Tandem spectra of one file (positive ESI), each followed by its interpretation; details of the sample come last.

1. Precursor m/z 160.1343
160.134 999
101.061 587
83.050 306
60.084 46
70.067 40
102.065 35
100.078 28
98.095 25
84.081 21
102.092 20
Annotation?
Level 3: related to the [M]+ ion of Carnitine, C[N+](C)(C)CC(O)CC(=O)O, with +CH2 -O (-1.9793 Da). That gives C8H18NO2+. Treat the relationship as a lead only. Retention time: 0.2 min.
Annotated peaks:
  70.067 = C4H8N+ (loss of C4H10O2)
  83.050 = C5H7O+ (loss of C3H11NO)
  100.078 = C5H10NO+ (loss of C3H8O)
  101.061 = C5H9O2+ (loss of C3H9N)
  102.092 = C5H12NO+ (loss of C3H6O)
  160.134 = precursor

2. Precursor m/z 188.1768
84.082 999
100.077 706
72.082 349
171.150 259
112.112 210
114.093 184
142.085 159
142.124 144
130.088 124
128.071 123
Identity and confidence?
C9H22N3O+; most likely C9H21N3O as [M+H]+. No structure assigned. (p = 0.95). Retention time: 0.2 min.
Annotated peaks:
  72.082 = C4H10N+
  84.082 = C5H10N+
  100.077 = C5H10NO+ (loss of C4H12N2)
  112.112 = C7H14N+ (loss of C2H8N2O)
  114.093 = C6H12NO+ (loss of C3H10N2)
  142.124 = C8H16NO+ (loss of CH6N2)
  171.150 = C9H19N2O+ (loss of NH3)
Structure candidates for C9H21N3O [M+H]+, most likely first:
  N1-Acetylspermidine, CC(=O)NCCCNCCCCN (0.21)
  N8-Acetylspermidine, CC(=O)NCCCCNCCCN (0.03)
  something else (0.76)

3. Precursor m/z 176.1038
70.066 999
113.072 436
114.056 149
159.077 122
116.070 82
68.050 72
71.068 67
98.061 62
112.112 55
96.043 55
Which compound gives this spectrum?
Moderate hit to Citrulline, NC(=O)NCCCC(N)C(=O)O; C6H13N3O3 as [M+H]+. The formula is firmer than the structure. Retention time: 0.3 min.
Annotated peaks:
  70.066 = C4H8N+
  113.072 = C5H9N2O+ (loss of CH5NO2)
  114.056 = C5H8NO2+ (loss of CH6N2O)
  116.070 = C5H10NO2+ (loss of CH4N2O)
  159.077 = C6H11N2O3+ (loss of NH3)

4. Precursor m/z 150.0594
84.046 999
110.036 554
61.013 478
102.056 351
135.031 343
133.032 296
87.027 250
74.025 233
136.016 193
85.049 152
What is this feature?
Ion formula C5H12NO2S+; adduct and structure open. (p = 1.00). Retention time: 0.3 min.
Annotated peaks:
  61.013 = C2H5S+ (loss of C3H7NO2)
  74.025 = C2H4NO2+ (loss of C3H8S)
  84.046 = C4H6NO+ (loss of CH6OS)
  87.027 = C4H7S+ (loss of CH5NO2)
  102.056 = C4H8NO2+ (loss of CH4S)
  133.032 = C5H9O2S+ (loss of NH3)

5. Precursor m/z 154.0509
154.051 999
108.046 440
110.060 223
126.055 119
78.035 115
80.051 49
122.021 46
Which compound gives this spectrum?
C7H8NO3+; most likely C7H7NO3 as [M+H]+. No structure assigned. (p = 0.97). Retention time: 0.6 min.
Annotated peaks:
  78.035 = C5H4N+ (loss of C2H4O3)
  80.051 = C5H6N+ (loss of C2H2O3)
  108.046 = C6H6NO+ (loss of CH2O2)
  110.060 = C6H8NO+ (loss of CO2)
  126.055 = C6H8NO2+ (loss of CO)
  154.051 = precursor
Structure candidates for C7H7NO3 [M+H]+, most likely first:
  1-Methyl-6-oxo-1,6-dihydropyridine-3-carboxylic acid, Cn1cc(C(=O)O)ccc1=O (0.18)
  something else (0.82)

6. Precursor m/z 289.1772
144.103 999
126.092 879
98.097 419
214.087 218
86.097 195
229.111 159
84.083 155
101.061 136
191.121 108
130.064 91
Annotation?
C13H25N2O5+; most likely C13H24N2O5 as [M+H]+. No structure assigned. Likely class: Carboxylic acids and derivatives. (p = 0.92). Retention time: 0.6 min.
Annotated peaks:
  84.083 = C5H10N+
  86.097 = C5H12N+
  98.097 = C6H12N+
  101.061 = C5H9O2+
  126.092 = C7H12NO+
  130.064 = C9H8N+
  144.103 = C7H14NO2+
  191.121 = C11H15N2O+ (loss of C2H10O4)
  229.111 = C11H17O5+ (loss of C2H8N2)

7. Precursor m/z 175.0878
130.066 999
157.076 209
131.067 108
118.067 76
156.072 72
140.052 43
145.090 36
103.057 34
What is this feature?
C10H11N2O+; most likely C10H10N2O as [M+H]+. No structure assigned. (p = 0.99). Retention time: 0.8 min.
Annotated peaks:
  118.067 = C8H8N+ (loss of C2H3NO)
  130.066 = C9H8N+ (loss of CH3NO)
  140.052 = C10H6N+ (loss of H2O + NH3)
  157.076 = C10H9N2+ (loss of H2O)
Structure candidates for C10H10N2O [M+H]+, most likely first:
  2-amino-1-(1H-indol-3-yl)ethanone, NCC(=O)c1c[nH]c2ccccc12 (0.17)
  something else (0.83)

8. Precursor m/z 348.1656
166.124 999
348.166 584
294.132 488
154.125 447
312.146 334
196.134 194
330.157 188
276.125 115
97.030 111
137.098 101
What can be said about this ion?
C15H26NO8+; most likely C15H25NO8 as [M+H]+. No structure assigned. (p = 0.94). Retention time: 1.1 min.
Annotated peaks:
  97.030 = C5H5O2+
  137.098 = C9H13O+
  154.125 = C9H16NO+
  166.124 = C10H16NO+
  196.134 = C11H18NO2+
  276.125 = C15H18NO4+ (loss of H8O4)
  312.146 = C15H22NO6+ (loss of 2 H2O)
  330.157 = C15H24NO7+ (loss of H2O)
  348.166 = precursor
Structure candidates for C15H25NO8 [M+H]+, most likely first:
  O=C(O)CC1(CNC(=O)C2OC(O)C(O)C(O)C2O)CCCCC1 (in silico) (0.14)
  O=C(O)CC1(CNC2OC(C(=O)O)C(O)C(O)C2O)CCCCC1 (in silico) (0.03)
  something else (0.83)

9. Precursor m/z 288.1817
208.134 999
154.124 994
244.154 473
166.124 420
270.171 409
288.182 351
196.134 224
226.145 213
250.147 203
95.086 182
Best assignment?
C14H26NO5+; most likely C14H25NO5 as [M+H]+. No structure assigned. (p = 0.96). Retention time: 1.2 min.
Annotated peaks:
  95.086 = C7H11+
  154.124 = C9H16NO+
  166.124 = C10H16NO+
  196.134 = C11H18NO2+ (loss of C3H8O3)
  208.134 = C12H18NO2+ (loss of C2H8O3)
  226.145 = C12H20NO3+ (loss of C2H6O2)
  244.154 = C12H22NO4+ (loss of C2H4O)
  270.171 = C14H24NO4+ (loss of H2O)
  288.182 = precursor

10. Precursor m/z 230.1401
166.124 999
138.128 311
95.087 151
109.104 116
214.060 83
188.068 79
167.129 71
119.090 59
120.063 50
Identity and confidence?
C11H20NO4+; most likely C11H19NO4 as [M+H]+. No structure assigned. (p = 0.96). Retention time: 1.3 min.
Annotated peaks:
  95.087 = C7H11+
  138.128 = C9H16N+ (loss of C2H4O4)
  166.124 = C10H16NO+ (loss of CH2O2 + H2O)
Structure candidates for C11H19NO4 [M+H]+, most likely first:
  O=C(O)CNCC1(CC(=O)O)CCCCC1 (in silico) (0.17)
  something else (0.83)

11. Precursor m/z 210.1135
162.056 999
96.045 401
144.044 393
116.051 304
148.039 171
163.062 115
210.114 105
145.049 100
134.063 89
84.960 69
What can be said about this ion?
Ion formula C11H16NO3+; adduct and structure open. (p = 0.99). Retention time: 1.4 min.
Annotated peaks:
  96.045 = C5H6NO+
  116.051 = C8H6N+ (loss of C3H10O3)
  144.044 = C9H6NO+ (loss of C2H10O2)
  148.039 = C8H6NO2+ (loss of C3H10O)
  162.056 = C9H8NO2+ (loss of C2H8O)
  210.114 = precursor

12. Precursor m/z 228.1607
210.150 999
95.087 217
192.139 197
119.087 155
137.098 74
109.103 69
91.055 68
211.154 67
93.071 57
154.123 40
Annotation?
C12H22NO3+; most likely C12H21NO3 as [M+H]+. No structure assigned. (p = 0.85). Retention time: 1.5 min.
Annotated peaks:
  91.055 = C7H7+
  93.071 = C7H9+
  95.087 = C7H11+
  109.103 = C8H13+
  119.087 = C9H11+
  137.098 = C9H13O+ (loss of C3H9NO2)
  154.123 = C9H16NO+ (loss of C3H6O2)
  192.139 = C12H18NO+ (loss of 2 H2O)
  210.150 = C12H20NO2+ (loss of H2O)

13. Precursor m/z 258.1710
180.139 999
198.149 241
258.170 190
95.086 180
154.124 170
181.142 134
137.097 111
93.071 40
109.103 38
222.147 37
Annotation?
C13H24NO4+; most likely C13H23NO4 as [M+H]+. No structure assigned. Likely class: Carboxylic acids and derivatives. (p = 0.97). Retention time: 1.9 min.
Annotated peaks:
  93.071 = C7H9+
  95.086 = C7H11+
  137.097 = C9H13O+
  154.124 = C9H16NO+
  180.139 = C11H18NO+ (loss of C2H6O3)
  198.149 = C11H20NO2+ (loss of C2H4O2)
  258.170 = precursor
Structure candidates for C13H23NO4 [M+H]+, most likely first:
  COC(=O)C(C)NCC1(CC(=O)O)CCCCC1 (in silico) (0.19)
  something else (0.81)

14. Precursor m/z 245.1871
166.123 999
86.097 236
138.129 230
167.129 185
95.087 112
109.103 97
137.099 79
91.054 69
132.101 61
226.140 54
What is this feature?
Ion formula C12H25N2O3+; adduct and structure open. (p = 0.98). Retention time: 2.0 min.
Annotated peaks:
  86.097 = C5H12N+
  91.054 = C7H7+
  95.087 = C7H11+
  109.103 = C8H13+
  132.101 = C6H14NO2+
  137.099 = C9H13O+
  138.129 = C9H16N+
  166.123 = C10H16NO+ (loss of C2H9NO2)

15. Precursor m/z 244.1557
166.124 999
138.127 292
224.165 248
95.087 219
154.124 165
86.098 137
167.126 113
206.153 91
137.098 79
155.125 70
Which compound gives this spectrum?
Ion formula C12H22NO4+; adduct and structure open. (p = 1.00). Retention time: 2.1 min.
Annotated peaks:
  86.098 = C5H12N+
  95.087 = C7H11+
  137.098 = C9H13O+
  138.127 = C9H16N+
  154.124 = C9H16NO+ (loss of C3H6O3)
  166.124 = C10H16NO+ (loss of C2H6O3)

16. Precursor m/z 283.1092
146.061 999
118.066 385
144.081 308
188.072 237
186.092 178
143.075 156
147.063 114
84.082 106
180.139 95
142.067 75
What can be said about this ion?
Ion formula C16H15N2O3+; adduct and structure open. (p = 0.94). Retention time: 2.3 min.
Annotated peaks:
  118.066 = C8H8N+
  142.067 = C10H8N+
  144.081 = C10H10N+
  146.061 = C9H8NO+
  186.092 = C12H12NO+ (loss of C4H3NO2)
  188.072 = C11H10NO2+ (loss of C5H5NO)
Structure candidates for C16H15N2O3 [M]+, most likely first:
  O=C(O)C(Cc1c[nH]c2ccccc12)[n+]1cccc(O)c1 (in silico) (0.23)
  something else (0.77)

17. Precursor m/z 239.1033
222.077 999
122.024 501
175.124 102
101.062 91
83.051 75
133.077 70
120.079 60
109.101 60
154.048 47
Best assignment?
Ion formula C11H15N2O4+; adduct and structure open. (p = 0.97). Retention time: 2.5 min.
Annotated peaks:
  83.051 = C5H7O+
  101.062 = C5H9O2+
  109.101 = C8H13+
  122.024 = C6H4NO2+
  133.077 = C8H9N2+
  222.077 = C11H12NO4+ (loss of NH3)

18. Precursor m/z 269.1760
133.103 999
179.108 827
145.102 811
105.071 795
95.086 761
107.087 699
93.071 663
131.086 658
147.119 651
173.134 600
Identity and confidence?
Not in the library, but it fragments like Verrucarol (CC1=CC2OC3CC(O)C(C)(C2(CO)CC1)C31CO1) offset by +2.0157 = +H2. That gives C15H24O4 ([M+H]+). Likely change: two more hydrogens (a reduced form). Treat the relationship as a lead only. Retention time: 2.6 min.
Annotated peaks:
  93.071 = C7H9+
  95.086 = C7H11+
  105.071 = C8H9+
  107.087 = C8H11+
  131.086 = C10H11+
  133.103 = C10H13+
  145.102 = C11H13+
  147.119 = C11H15+
  173.134 = C13H17+ (loss of C2H8O4)

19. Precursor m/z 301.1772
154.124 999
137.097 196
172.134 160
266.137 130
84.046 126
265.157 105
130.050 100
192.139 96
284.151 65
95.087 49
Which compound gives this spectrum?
C14H25N2O5+; most likely C14H24N2O5 as [M+H]+. No structure assigned. Likely class: Carboxylic acids and derivatives. (p = 0.97). Retention time: 2.6 min.
Annotated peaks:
  84.046 = C4H6NO+
  95.087 = C7H11+
  130.050 = C5H8NO3+
  137.097 = C9H13O+
  154.124 = C9H16NO+
  172.134 = C9H18NO2+
  192.139 = C12H18NO+
  265.157 = C14H21N2O3+ (loss of 2 H2O)
  284.151 = C14H22NO5+ (loss of NH3)
Structure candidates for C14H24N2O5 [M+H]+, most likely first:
  NC(CCC(=O)NCC1(CC(=O)O)CCCCC1)C(=O)O (in silico) (0.22)
  something else (0.78)

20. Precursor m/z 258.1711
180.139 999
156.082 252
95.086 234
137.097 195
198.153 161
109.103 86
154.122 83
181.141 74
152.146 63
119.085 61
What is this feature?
C13H24NO4+; most likely C13H23NO4 as [M+H]+. No structure assigned. (p = 0.95). Retention time: 2.6 min.
Annotated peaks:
  95.086 = C7H11+
  109.103 = C8H13+
  119.085 = C9H11+
  137.097 = C9H13O+
  152.146 = C10H18N+
  156.082 = C11H10N+
  180.139 = C11H18NO+ (loss of C2H6O3)
Structure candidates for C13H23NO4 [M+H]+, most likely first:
  COC(=O)C(C)NCC1(CC(=O)O)CCCCC1 (in silico) (0.19)
  something else (0.81)

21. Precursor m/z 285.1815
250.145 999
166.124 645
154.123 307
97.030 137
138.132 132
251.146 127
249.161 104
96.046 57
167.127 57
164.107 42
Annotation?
Ion formula C14H25N2O4+; adduct and structure open. (p = 0.95). Retention time: 2.9 min.
Annotated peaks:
  96.046 = C5H6NO+
  97.030 = C5H5O2+
  154.123 = C9H16NO+
  164.107 = C10H14NO+
  166.124 = C10H16NO+
  249.161 = C14H21N2O2+ (loss of 2 H2O)
  250.145 = C14H20NO3+ (loss of H2O + NH3)

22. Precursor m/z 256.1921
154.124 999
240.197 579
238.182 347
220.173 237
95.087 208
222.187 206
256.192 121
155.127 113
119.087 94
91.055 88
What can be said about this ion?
C14H26NO3+; most likely C14H25NO3 as [M+H]+. No structure assigned. (p = 0.90). Retention time: 2.9 min.
Annotated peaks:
  91.055 = C7H7+
  95.087 = C7H11+
  119.087 = C9H11+
  154.124 = C9H16NO+
  220.173 = C14H22NO+ (loss of 2 H2O)
  238.182 = C14H24NO2+ (loss of H2O)
  256.192 = precursor
Structure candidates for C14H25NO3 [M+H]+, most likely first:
  2-[1-[(pentanoylamino)methyl]cyclohexyl]acetic acid, CCCCC(=O)NCC1(CC(=O)O)CCCCC1 (0.24)
  2-[1-[(3-methylbutanoylamino)methyl]cyclohexyl]acetic acid, CC(C)CC(=O)NCC1(CC(=O)O)CCCCC1 (0.17)
  2-[1-[(2-methylbutanoylamino)methyl]cyclohexyl]acetic acid, CCC(C)C(=O)NCC1(CC(=O)O)CCCCC1 (0.10)
  CC(C)(C)C(=O)NCC1(CC(=O)O)CCCCC1 (0.06)
  something else (0.43)

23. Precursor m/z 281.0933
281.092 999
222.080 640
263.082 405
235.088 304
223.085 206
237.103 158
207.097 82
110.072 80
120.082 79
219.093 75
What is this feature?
C16H13N2O3+; most likely C16H12N2O3 as [M+H]+. No structure assigned. (p = 0.92). Retention time: 3.0 min.
Annotated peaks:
  219.093 = C15H11N2+ (loss of CH2O3)
  235.088 = C15H11N2O+ (loss of CH2O2)
  237.103 = C15H13N2O+ (loss of CO2)
  263.082 = C16H11N2O2+ (loss of H2O)
  281.092 = precursor

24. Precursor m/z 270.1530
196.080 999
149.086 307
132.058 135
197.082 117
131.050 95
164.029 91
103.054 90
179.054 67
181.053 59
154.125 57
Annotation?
C14H24NO2S+; most likely C14H23NO2S as [M+H]+. No structure assigned. (p = 0.99). Retention time: 3.1 min.
Annotated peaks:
  103.054 = C8H7+
  131.050 = C9H7O+
  154.125 = C9H16NO+
  196.080 = C10H14NOS+ (loss of C4H10O)

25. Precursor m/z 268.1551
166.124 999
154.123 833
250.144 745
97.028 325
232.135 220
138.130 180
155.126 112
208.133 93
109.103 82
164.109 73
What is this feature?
C14H22NO4+; most likely C14H21NO4 as [M+H]+. No structure assigned. (p = 0.95). Retention time: 3.4 min.
Annotated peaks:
  97.028 = C5H5O2+
  109.103 = C8H13+
  138.130 = C9H16N+
  154.123 = C9H16NO+
  164.109 = C10H14NO+
  166.124 = C10H16NO+
  208.133 = C12H18NO2+ (loss of C2H4O2)
  232.135 = C14H18NO2+ (loss of 2 H2O)
  250.144 = C14H20NO3+ (loss of H2O)

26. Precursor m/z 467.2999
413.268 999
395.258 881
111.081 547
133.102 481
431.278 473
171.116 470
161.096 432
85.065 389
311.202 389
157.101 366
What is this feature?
Ion formula C26H43O7+; adduct and structure open. (p = 0.96). Retention time: 4.3 min.
Annotated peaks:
  85.065 = C5H9O+
  111.081 = C7H11O+
  133.102 = C10H13+
  157.101 = C12H13+
  161.096 = C11H13O+
  171.116 = C13H15+
  395.258 = C26H35O3+ (loss of H8O4)
  413.268 = C26H37O4+ (loss of 3 H2O)
  431.278 = C26H39O5+ (loss of 2 H2O)

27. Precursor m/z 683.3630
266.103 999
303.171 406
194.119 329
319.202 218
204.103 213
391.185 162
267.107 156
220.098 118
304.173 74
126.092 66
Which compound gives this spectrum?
No annotation. Retention time: 4.6 min.

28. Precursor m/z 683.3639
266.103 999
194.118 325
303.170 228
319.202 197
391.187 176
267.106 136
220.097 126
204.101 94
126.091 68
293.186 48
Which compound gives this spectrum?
Unknown. Retention time: 4.6 min.

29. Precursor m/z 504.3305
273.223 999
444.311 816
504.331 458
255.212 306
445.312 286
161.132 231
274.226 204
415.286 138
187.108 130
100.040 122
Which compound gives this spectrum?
C29H46NO6+; most likely C29H45NO6 as [M+H]+. No structure assigned. (p = 0.95). Retention time: 4.8 min.
Annotated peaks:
  100.040 = C4H6NO2+
  161.132 = C12H17+
  255.212 = C19H27+
  273.223 = C19H29O+
  415.286 = C26H39O4+ (loss of C3H7NO2)
  444.311 = C27H42NO4+ (loss of C2H4O2)
  504.331 = precursor
Structure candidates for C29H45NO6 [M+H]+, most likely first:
  CC(=O)OC1CC(C(=O)O)CNC12OC1CC3C4CCC5CC(O)CCC5(C)C4CCC3(C)C1C2C (in silico) (0.11)
  something else (0.89)

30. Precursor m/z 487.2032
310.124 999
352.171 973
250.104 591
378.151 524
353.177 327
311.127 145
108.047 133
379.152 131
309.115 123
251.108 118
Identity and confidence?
C29H28FN2O4+; most likely C29H27FN2O4 as [M+H]+. No structure assigned. (p = 0.94). Retention time: 5.3 min.
Annotated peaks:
  108.047 = C3H7FNO2+
  250.104 = C17H13FN+
  309.115 = C19H17O4+
Structure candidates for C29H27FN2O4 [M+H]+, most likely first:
  CC(C)c1c(C(=O)Nc2ccc(O)cc2)c(-c2ccccc2)c(-c2ccc(F)cc2)n1CCC(=O)O (in silico) (0.22)
  something else (0.78)

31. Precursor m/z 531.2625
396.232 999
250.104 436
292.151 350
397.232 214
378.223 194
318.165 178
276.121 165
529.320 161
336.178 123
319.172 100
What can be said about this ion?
C32H36FN2O4+; most likely C32H35FN2O4 as [M+H]+. No structure assigned. (p = 0.90). Retention time: 5.3 min.
Annotated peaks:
  250.104 = C17H13FN+
  276.121 = C19H15FN+
  292.151 = C20H19FN+
Structure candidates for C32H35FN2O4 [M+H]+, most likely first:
  CC(O)CC(O)CCn1c(-c2ccc(F)cc2)c(-c2ccccc2)c(C(=O)Nc2ccc(O)cc2)c1C(C)C (in silico) (0.13)
  CC(O)CC(O)CCn1c(-c2ccc(F)cc2)c(-c2ccccc2)c(C(=O)Nc2ccccc2O)c1C(C)C (in silico) (0.07)
  something else (0.80)

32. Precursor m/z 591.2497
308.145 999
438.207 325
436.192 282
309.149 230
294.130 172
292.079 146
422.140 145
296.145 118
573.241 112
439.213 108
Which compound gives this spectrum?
C33H36FN2O7+; most likely C33H35FN2O7 as [M+H]+. No structure assigned. (p = 0.94). Retention time: 5.6 min.
Annotated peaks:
  422.140 = C24H21FNO5+
  573.241 = C33H34FN2O6+ (loss of H2O)

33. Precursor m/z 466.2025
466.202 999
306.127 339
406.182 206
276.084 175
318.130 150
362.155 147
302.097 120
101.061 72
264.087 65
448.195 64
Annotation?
C27H29FNO5+; most likely C27H28FNO5 as [M+H]+. No structure assigned. (p = 0.92). Retention time: 5.6 min.
Annotated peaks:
  101.061 = C5H9O2+
  264.087 = C13H14NO5+
  276.084 = C18H11FNO+
  406.182 = C25H25FNO3+ (loss of C2H4O2)
  448.195 = C27H27FNO4+ (loss of H2O)
  466.202 = precursor
Structure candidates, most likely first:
  CC(C)c1c(C(=O)O)c(-c2ccccc2)c(-c2ccc(F)cc2)n1CCC1CC(O)CC(=O)O1 as [M+H]+ (0.08)
  CC(C)n1c(CCC2CC(O)CC(=O)O2)c(-c2ccc(F)cc2)c(-c2ccccc2)c1C(=O)O as [M+H]+ (0.07)
  CC(C)c1c2c(c(-c3ccc(F)cc3)n1CCC(O)CC(O)CC(=O)O)-c1ccccc1C2=O as [M+H]+ (in silico) (0.07)
  CC(C)c1c(C(=O)O)c(-c2ccccc2)c(-c2ccc(F)cc2)n1CCC(O)CC(O)CC(=O)O as [M+H-H2O]+ (0.04)
  something else (0.74)

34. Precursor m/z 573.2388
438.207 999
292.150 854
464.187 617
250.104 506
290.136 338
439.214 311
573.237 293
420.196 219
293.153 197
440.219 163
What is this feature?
C33H34FN2O6+; most likely C33H33FN2O6 as [M+H]+. No structure assigned. (p = 0.95). Retention time: 5.8 min.
Annotated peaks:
  250.104 = C17H13FN+
  290.136 = C20H17FN+
  292.150 = C20H19FN+
  573.237 = precursor

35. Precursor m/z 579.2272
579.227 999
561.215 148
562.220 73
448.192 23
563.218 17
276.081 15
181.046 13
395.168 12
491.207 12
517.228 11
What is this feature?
C33H33FN2NaO5+; most likely C33H33FN2O5 as [M+Na]+. No structure assigned. This ion alone may not settle the call. (p = 0.92). Retention time: 5.9 min.
Annotated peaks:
  181.046 = C13H6F+
  517.228 = C32H31FN2NaO2+ (loss of CH2O3)
  561.215 = C33H31FN2NaO4+ (loss of H2O)
  579.227 = precursor

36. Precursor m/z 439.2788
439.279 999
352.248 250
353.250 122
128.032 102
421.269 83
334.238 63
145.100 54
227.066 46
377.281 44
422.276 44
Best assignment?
C21H40N2NaO6+; most likely C21H40N2O6 as [M+Na]+. No structure assigned. (p = 0.93). Retention time: 6.2 min.
Annotated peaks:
  128.032 = C3H7NNaO3+
  377.281 = C20H38N2NaO3+ (loss of CH2O3)
  421.269 = C21H38N2NaO5+ (loss of H2O)
  439.279 = precursor
Structure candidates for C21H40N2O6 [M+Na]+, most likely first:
  CCCCCCCCCCCCCC(O)CC(=O)NCC(=O)NC(CO)C(=O)O (in silico) (0.07)
  CC(C)CCCCCCCCCCC(O)CC(=O)NCC(=O)NC(CO)C(=O)O (in silico) (0.05)
  something else (0.88)

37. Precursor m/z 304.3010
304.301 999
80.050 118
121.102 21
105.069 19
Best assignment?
Ion formula C21H38N+; adduct and structure open. (p = 0.92). Retention time: 6.9 min.
Annotated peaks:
  80.050 = C5H6N+
  121.102 = C9H13+
  304.301 = precursor

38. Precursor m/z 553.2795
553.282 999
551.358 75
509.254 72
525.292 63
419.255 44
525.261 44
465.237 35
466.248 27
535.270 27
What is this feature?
Unknown. Retention time: 7.0 min.

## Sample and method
Species: Homo sapiens
Instrument: maXis
Preparation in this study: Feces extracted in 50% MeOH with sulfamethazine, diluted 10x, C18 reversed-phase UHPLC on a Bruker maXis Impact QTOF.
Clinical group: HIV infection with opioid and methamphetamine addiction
Extract: 50% methanol
Method: C18 RP-UHPLC, Bruker maXis Impact
Treatment: no buffer
Material: feces
Data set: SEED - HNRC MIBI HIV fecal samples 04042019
Keywords: CMI, SEED, HIV, fecal, Human
